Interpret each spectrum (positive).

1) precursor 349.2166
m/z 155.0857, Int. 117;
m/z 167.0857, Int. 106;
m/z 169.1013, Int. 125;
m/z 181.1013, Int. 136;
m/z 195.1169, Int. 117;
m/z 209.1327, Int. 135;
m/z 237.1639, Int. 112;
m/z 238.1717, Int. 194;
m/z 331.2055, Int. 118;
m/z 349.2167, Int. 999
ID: Assigned ions: 209.1327 C16H17+, 181.1013 C14H13+. Ion formula C24H29O2+; adduct and structure open. RT 259 s.

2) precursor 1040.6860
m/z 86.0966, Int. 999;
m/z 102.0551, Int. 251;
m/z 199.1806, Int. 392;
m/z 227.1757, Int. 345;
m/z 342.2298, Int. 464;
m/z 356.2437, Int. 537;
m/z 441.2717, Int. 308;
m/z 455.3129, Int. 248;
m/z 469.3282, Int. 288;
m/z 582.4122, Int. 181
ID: Main product ions: 227.1757 C12H23N2O2+, 199.1806 C11H23N2O+, 102.0551 C4H8NO2+, 86.0966 C5H12N+. Ion formula C52H94N7O14+; adduct and structure open. RT 327 s.

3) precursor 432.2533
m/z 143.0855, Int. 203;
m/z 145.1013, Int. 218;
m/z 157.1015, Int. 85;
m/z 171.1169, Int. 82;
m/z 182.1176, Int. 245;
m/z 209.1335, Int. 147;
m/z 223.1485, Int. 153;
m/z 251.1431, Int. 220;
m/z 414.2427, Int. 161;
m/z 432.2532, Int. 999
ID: Peaks explained: 251.1431 C18H19O+, 182.1176 C10H16NO2+, 145.1013 C11H13+. Ion formula C28H34NO3+; adduct and structure open. RT 286 s.

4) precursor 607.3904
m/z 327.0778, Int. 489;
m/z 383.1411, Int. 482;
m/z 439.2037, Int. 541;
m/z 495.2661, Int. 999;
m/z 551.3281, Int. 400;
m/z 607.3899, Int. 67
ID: Fragments: 495.2661 C30H40O4P+, 439.2037 C26H32O4P+, 327.0778 C18H16O4P+. C38H56O4P+; most likely C38H55O4P as [M+H]+. No structure assigned. Class: Organic phosphoric acids and derivatives. RT 459 s.
Candidates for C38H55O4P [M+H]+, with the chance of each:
CC(C)(C)c1ccc(OP(=O)(Oc2ccc(C(C)(C)C)cc2C(C)(C)C)Oc2ccc(C(C)(C)C)cc2C(C)(C)C)cc1 (in silico): 0.15
(2-tert-butylphenyl) bis(2,4-ditert-butylphenyl) phosphate, CC(C)(C)c1ccc(OP(=O)(Oc2ccccc2C(C)(C)C)Oc2ccc(C(C)(C)C)cc2C(C)(C)C)c(C(C)(C)C)c1: 0.14
other: 0.71

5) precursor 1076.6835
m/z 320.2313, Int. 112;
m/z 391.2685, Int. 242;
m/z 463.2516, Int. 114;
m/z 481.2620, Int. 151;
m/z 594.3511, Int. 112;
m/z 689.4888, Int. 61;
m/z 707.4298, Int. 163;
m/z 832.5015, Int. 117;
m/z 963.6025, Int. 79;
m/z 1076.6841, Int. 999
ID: Ion formula C53H95N7NaO14+; adduct and structure open. RT 331 s.

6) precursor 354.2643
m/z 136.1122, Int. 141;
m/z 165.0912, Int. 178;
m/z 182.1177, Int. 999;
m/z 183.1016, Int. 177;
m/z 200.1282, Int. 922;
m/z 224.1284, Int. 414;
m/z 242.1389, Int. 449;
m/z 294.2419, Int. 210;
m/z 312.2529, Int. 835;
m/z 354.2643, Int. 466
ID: Peaks explained: 312.2529 C18H34NO3+, 200.1282 C10H18NO3+, 182.1177 C10H16NO2+. Ion formula C20H36NO4+; adduct and structure open. RT 313 s.

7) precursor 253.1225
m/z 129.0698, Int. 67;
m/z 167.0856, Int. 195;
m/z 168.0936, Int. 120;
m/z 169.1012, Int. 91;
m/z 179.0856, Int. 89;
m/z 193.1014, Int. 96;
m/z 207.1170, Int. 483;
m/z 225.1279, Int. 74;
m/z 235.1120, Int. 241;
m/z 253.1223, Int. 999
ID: Fragment formulas: 235.1120 C17H15O+, 207.1170 C16H15+, 167.0856 C13H11+. Ion formula C17H17O2+; adduct and structure open. RT 260 s.

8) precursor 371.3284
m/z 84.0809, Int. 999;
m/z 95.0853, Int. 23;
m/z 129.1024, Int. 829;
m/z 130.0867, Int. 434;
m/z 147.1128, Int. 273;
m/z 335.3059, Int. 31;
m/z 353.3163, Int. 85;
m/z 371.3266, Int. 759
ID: Peaks explained: 129.1024 C6H13N2O+, 84.0809 C5H10N+. [M+H]+ of C21H42N2O3; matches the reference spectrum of CCCCCCCCCCCCCCC(=O)NC(CCCCN)C(=O)O. Chain, branch and double-bond positions are not determined. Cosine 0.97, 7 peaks. RT 291 s.

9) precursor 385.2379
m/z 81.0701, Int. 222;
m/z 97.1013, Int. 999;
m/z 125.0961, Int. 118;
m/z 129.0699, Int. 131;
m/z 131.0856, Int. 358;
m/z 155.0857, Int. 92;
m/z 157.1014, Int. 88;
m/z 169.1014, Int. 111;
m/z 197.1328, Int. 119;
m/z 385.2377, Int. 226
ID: Ion formula C24H33O4+; adduct and structure open. RT 259 s.

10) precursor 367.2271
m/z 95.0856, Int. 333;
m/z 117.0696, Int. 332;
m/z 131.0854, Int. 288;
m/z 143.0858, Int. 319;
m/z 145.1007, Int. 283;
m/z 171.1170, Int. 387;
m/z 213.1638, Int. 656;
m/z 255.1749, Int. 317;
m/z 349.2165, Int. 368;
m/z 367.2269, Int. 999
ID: Assigned ions: 349.2165 C24H29O2+, 213.1638 C16H21+, 171.1170 C13H15+. Ion formula C24H31O3+; adduct and structure open. RT 258 s.

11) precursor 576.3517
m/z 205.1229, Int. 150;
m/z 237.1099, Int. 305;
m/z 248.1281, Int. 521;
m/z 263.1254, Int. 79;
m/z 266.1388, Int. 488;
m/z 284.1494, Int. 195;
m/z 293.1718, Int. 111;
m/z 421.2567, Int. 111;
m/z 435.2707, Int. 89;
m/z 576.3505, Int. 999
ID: Ion formula C30H51NNaO8+; adduct and structure open. Another ion of the same compound would help confirm this. RT 339 s.

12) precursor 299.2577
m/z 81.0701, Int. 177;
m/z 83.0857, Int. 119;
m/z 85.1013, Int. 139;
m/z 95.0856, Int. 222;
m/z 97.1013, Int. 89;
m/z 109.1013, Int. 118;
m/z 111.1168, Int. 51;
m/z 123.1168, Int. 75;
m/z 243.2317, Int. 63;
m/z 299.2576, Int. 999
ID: Fragment formulas: 109.1013 C8H13+, 97.1013 C7H13+, 95.0856 C7H11+, 85.1013 C6H13+, 83.0857 C6H11+, 81.0701 C6H9+. Ion formula C18H35O3+; adduct and structure open. RT 271 s.

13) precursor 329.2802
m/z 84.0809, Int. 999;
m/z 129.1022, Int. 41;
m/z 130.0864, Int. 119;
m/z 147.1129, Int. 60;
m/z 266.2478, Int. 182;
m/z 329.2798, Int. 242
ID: Fragments: 266.2478 C17H32NO+, 130.0864 C6H12NO2+, 84.0809 C5H10N+. Putatively Lauroyl Lysine (C18H36N2O3, [M+H]+): CCCCCCCCCCCC(=O)NCCCCC(N)C(=O)O Branching and double-bond position are not determined by this spectrum. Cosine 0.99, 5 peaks. RT 253 s.

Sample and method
Species: Bacillus subtilis
Acquired on: Q Exactive
Study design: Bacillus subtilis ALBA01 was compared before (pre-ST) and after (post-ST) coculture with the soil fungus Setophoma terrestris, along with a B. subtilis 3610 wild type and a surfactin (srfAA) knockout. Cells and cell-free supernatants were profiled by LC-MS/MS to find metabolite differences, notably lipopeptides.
Medium: LB
Study: Bacilus subtilis fungus interaction II
